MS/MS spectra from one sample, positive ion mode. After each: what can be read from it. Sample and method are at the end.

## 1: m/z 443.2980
115.087 1 C5H11N2O+
116.071 3 C5H10NO2+
120.081 1
128.107 2 C7H14NO+
129.102 1
156.113 6 C7H14N3O+
158.093 3 C6H12N3O2+
175.119 25 C6H15N4O2+
185.092 4 C8H13N2O3+
189.087 2 C7H13N2O4+
197.092 6 C9H13N2O3+
213.087 3 C9H13N2O4+
233.126 2
269.187 2 C14H25N2O3+
271.177 19 C12H23N4O3+
272.181 1
284.161 1 C13H22N3O4+
288.119 6
288.203 1 C12H26N5O3+
399.272 1 C18H35N6O4+ loss of C2H4O
425.288 2 C20H37N6O4+ loss of H2O
443.298 100 precursor
Identity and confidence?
Ion C20H39N6O5+, likely [M+H]+ of C20H38N6O5; structure open. Likely class: Polypeptides. Retention time: 146 s.

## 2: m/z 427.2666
112.087 3 C5H10N3+
115.087 5 C5H11N2O+
116.071 9 C5H10NO2+
126.091 2 C7H12NO+
128.107 5 C7H14NO+
129.102 2
156.102 6 C8H14NO2+
157.097 2 C7H13N2O2+
175.119 2 C6H15N4O2+
199.119 8 C8H15N4O2+
215.139 4 C10H19N2O3+
229.155 2 C11H21N2O3+
255.145 7 C11H19N4O3+
284.208 5 C13H26N5O2+
295.177 2 C14H23N4O3+
312.204 19 C14H26N5O3+
313.207 2
330.214 16 C14H28N5O4+ loss of C5H7NO
331.218 2
345.130 2
409.257 2 C19H33N6O4+ loss of H2O
427.267 100 precursor
What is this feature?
Ion C19H35N6O5+, likely [M+H]+ of C19H34N6O5; structure open. Retention time: 132 s.

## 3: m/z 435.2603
116.071 12 C5H10NO2+
120.081 31
128.071 10 C6H10NO2+
129.102 94
136.076 9 C8H10NO+
153.102 16 C8H13N2O+
166.086 26 C9H12NO2+
167.154 33 C10H19N2+
171.113 90 C8H15N2O2+
183.149 27 C10H19N2O+
195.149 21 C11H19N2O+
223.144 37 C12H19N2O2+
225.124 48 C11H17N2O3+
227.139 19 C11H19N2O3+
242.186 15 C12H24N3O2+
252.171 68 C13H22N3O2+
265.155 70 C14H21N2O3+
270.181 100 C13H24N3O3+
271.185 10
288.155 20 C12H22N3O5+
336.154 17
435.262 27 precursor
Which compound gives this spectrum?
Ion C22H35N4O5+, likely [M+H]+ of C22H34N4O5; structure open. Likely class: Polypeptides. Retention time: 150 s.

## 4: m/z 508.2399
120.081 100
217.097 9 C12H13N2O2+
229.119 17 C10H17N2O4+
230.077 49 C8H12N3O5+
231.061 10 C8H11N2O6+
246.145 13 C10H20N3O4+
263.103 23 C13H15N2O4+
298.140 13 C13H20N3O5+
326.135 12 C14H20N3O6+
332.125 13 C16H18N3O5+
344.146 19 C14H22N3O7+
349.152 11 C16H21N4O5+
359.136 19 C17H19N4O5+
360.119 13 C17H18N3O6+
361.172 13 C14H25N4O7+
377.146 37 C17H21N4O6+
378.130 26 C17H20N3O7+
409.245 35 C20H33N4O5+ loss of C3HNO3
427.199 12 C22H27N4O5+ loss of CH7NO3
445.209 23 C22H29N4O6+ loss of CH5NO2
463.219 25 C22H31N4O7+ loss of CH3NO
508.239 17 precursor
What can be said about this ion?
Ion C23H34N5O8+, likely [M+H]+ of C23H33N5O8; structure open. Likely class: Polypeptides. Retention time: 140 s.

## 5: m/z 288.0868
132.066 35
146.097 10
174.087 5
192.102 76
198.092 10 C13H12NO+ loss of C2H2O4
227.139 5
242.081 25 C14H12NO3+ loss of CH2O2
243.113 5
260.092 100 C14H14NO4+ loss of CO
261.096 10
288.087 84 precursor
Which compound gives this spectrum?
Composition C15H14NO5+; not identified further. Retention time: 131 s.

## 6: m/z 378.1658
120.081 81
132.066 100 C5H10NO3+
189.087 11 C7H13N2O4+
279.134 4 C14H19N2O4+ loss of C4H5NO2
Best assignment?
Ion C18H24N3O6+, likely [M+H]+ of C18H23N3O6; structure open. Likely class: Carboxylic acids and derivatives. Retention time: 131 s.

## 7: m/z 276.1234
136.076 5 C8H10NO+
157.101 13 C12H13+
184.112 15 C13H14N+ loss of C2H4O4
185.096 17 C13H13O+ loss of C2H5NO3
203.107 33 C13H15O2+ loss of C2H3NO2
230.118 100 C14H16NO2+ loss of CH2O2
231.121 8
276.123 25 precursor
Annotation?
Composition C15H18NO4+; not identified further. Retention time: 143 s.

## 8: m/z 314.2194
128.107 13 C7H14NO+
156.102 5 C8H14NO2+
169.134 6 C9H17N2O+
197.129 4 C10H17N2O2+
254.187 23 C13H24N3O2+ loss of CH4N2O
296.208 100 C14H26N5O2+ loss of H2O
297.212 9
314.220 6 precursor
What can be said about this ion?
Ion C14H28N5O3+, likely [M+H]+ of C14H27N5O3; structure open. Likely class: Carboxylic acids and derivatives. Retention time: 131 s.
Ranked candidates for C14H27N5O3 [M+H]+: 0.19 Acetyl-leucyl-argininal, CC(=O)NC(CC(C)C)C(=O)NC(C=O)CCCNC(=N)N | 0.81 none of these

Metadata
Organism: Variovorax sp. GV035
Mass spectrometer: Q Exactive
Material: culture supernatant
Medium: R2A
Method: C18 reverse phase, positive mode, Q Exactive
Strain: Variovorax sp. GV035
Extract: methanol-water (1:1)
Data set: Populus trees 153 microbial isolates
Keywords: Populus tree, Plant-microbiome
